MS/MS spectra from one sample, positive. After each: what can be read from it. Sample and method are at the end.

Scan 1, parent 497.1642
151.039(999) [C8H7O3+],313.091(560) [C14H17O8+],185.082(488) [C9H13O4+],169.049(476) [C8H9O4+],170.054(172),153.055(106) [C8H9O3+],314.096(99),295.088(85),495.258(83),152.043(82),279.144(73) [C12H23O7+],145.056(68),253.068(57) [C12H13O6+],286.059(56)
What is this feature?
Likely formula C23H28O12 ([M+H]+, ion C23H29O12+). RT = 199 s.
Candidates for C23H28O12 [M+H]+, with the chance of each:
- COc1cc(C(=O)OCC2OC(Oc3cc(OC)c(OC)c(OC)c3)C(O)C(O)C2O)ccc1O: 0.44
- none of these: 0.56

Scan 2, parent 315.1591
279.139(999) [C19H19O2+ loss of 2 H2O],297.147(286) [C19H21O3+ loss of H2O],280.144(281),237.093(272) [C16H13O2+ loss of C3H10O2],211.074(180) [C14H11O2+],253.121(163) [C17H17O2+ loss of C2H6O2],133.063(142) [C9H9O+],177.090(129) [C11H13O2+],107.049(89) [C7H7O+],191.103(89),225.088(84),199.073(81) [C13H11O2+],254.119(72),213.091(70) [C14H13O2+]
Which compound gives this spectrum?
Likely formula C19H22O4 ([M+H]+, ion C19H23O4+). RT = 199 s.
Candidates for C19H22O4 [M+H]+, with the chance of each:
- Oc1ccc2cc1Oc1ccc(cc1)CCC(O)CC(O)CC2: 0.21
- Oc1ccc2cc1Oc1ccc(cc1)CCCCC(O)C(O)C2 (in silico): 0.04
- Oc1ccc2cc1Oc1ccc(cc1)C(O)CCCC(O)CC2: 0.04
- Oc1ccc2cc1Oc1ccc(cc1)C(O)CC(O)CCCC2: 0.03
- none of these: 0.68

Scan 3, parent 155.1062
155.107(999) [C9H15O2+ (precursor)],95.085(838) [C7H11+ loss of C2H4O2],119.085(427) [C9H11+ loss of 2 H2O],137.095(378) [C9H13O+ loss of H2O],93.069(300) [C7H9+ loss of C2H6O2],109.101(277) [C8H13+ loss of CH2O2],113.963(160),113.063(137),127.110(136),119.963(122),96.089(94),142.987(94),135.945(85),130.069(39)
What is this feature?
Likely formula C9H14O2 ([M+H]+, ion C9H15O2+). Class: Lactones. RT = 214 s.
Candidates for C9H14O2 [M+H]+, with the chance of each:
- Octahydrocoumarin, trans-(-)-, O=C1CCC2CCCCC2O1: 0.33
- 5-pent-1-enyloxolan-2-one, CCCC=CC1CCC(=O)O1: 0.18
- 5-(3-methylbut-1-enyl)oxolan-2-one, CC(C)C=CC1CCC(=O)O1: 0.05
- 5-(2,2-dimethylcyclopropyl)oxolan-2-one, CC1(C)CC1C1CCC(=O)O1: 0.03
- none of these: 0.41

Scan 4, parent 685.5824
240.232(999) [C15H30NO+],343.295(480) [C19H39N2O3+],685.585(198) [C38H77N4O6+ (precursor)],241.235(149),344.299(100),365.275(21)
Which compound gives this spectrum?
Composition C38H77N4O6+; not identified further. RT = 278 s.
Candidates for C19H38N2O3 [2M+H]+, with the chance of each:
- Lauramidopropyl betaine, CCCCCCCCCCCC(=O)NCCC[N+](C)(C)CC(=O)[O-]: 0.30
- none of these: 0.70

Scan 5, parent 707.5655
365.277(999),707.562(531) [C38H76N4NaO6+ (precursor)],366.280(170),307.273(166),240.233(153) [C15H30NO+],262.217(153),399.253(68) [C20H35N2O6+],126.053(62) [C4H9NNaO2+],381.233(55),263.223(44),534.436(44),241.234(41),619.790(38),705.056(37)
Best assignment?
Composition C38H76N4NaO6+; not identified further. Class: Carboxylic acids and derivatives. RT = 279 s

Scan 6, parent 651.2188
337.107(999),649.401(173),117.090(159) [C6H13O2+],469.476(140),215.182(136) [C16H23+],338.106(126),221.151(124),85.101(120) [C6H13+],446.491(120),337.224(117),644.663(117),109.101(115) [C8H13+],536.798(115),519.102(113) [C29H20NaO8+]
Identity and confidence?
C18H18O5, seen as [2M+Na]+; assigned to Diethylene glycol dibenzoate, O=C(OCCOCCOC(=O)c1ccccc1)c1ccccc1. Class: Benzene and substituted derivatives. This ion alone may not settle the call. RT = 327 s

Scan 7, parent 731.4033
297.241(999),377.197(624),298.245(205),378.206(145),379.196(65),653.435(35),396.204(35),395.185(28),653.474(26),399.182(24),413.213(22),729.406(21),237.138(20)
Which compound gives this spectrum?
Composition C32H68NaO12S2+; not identified further. Class: Organic sulfuric acids and derivatives. RT = 354 s

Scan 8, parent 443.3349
443.334(999) [C23H48NaO6+ (precursor)],347.316(895) [C20H43O4+ loss of C3H5NaO2],348.322(114),364.345(104),151.102(73),99.062(63),133.083(63),348.395(62),163.105(60),175.127(54),340.192(50),207.173(50),418.209(47),89.063(46)
Best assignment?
Likely formula C23H48O6 ([M+Na]+, ion C23H48NaO6+). Class: Organooxygen compounds. This ion alone may not settle the call. RT = 417 s

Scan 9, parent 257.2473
257.247(999) [C16H33O2+ (precursor)],103.076(106) [C5H11O2+],121.100(48) [C9H13+],205.202(42),239.241(42),89.061(38),131.107(38) [C7H15O2+],173.156(33) [C10H21O2+ loss of C6H12],109.107(31),97.100(26) [C7H13+],83.084(25) [C6H11+],187.071(25),187.170(24) [C11H23O2+ loss of C5H10],135.113(22)
Best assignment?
Likely formula C16H32O2 ([M+H]+, ion C16H33O2+). RT = 458 s.
Candidates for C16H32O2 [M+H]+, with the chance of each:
- Methyl pentadecanoate, CCCCCCCCCCCCCCC(=O)OC: 0.47
- Ethyl myristate, CCCCCCCCCCCCCC(=O)OCC: 0.03
- none of these: 0.50

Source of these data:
Sample origin: Homo sapiens
Acquired on: maXis
Study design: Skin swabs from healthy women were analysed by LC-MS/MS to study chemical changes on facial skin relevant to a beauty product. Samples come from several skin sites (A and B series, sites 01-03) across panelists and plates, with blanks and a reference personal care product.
Run details: extract: ethanol-water 1:1; clinical group: healthy; method: C18 reverse phase, ESI positive, maXis; material: facial skin swab
Dataset: Shiseido skin samples
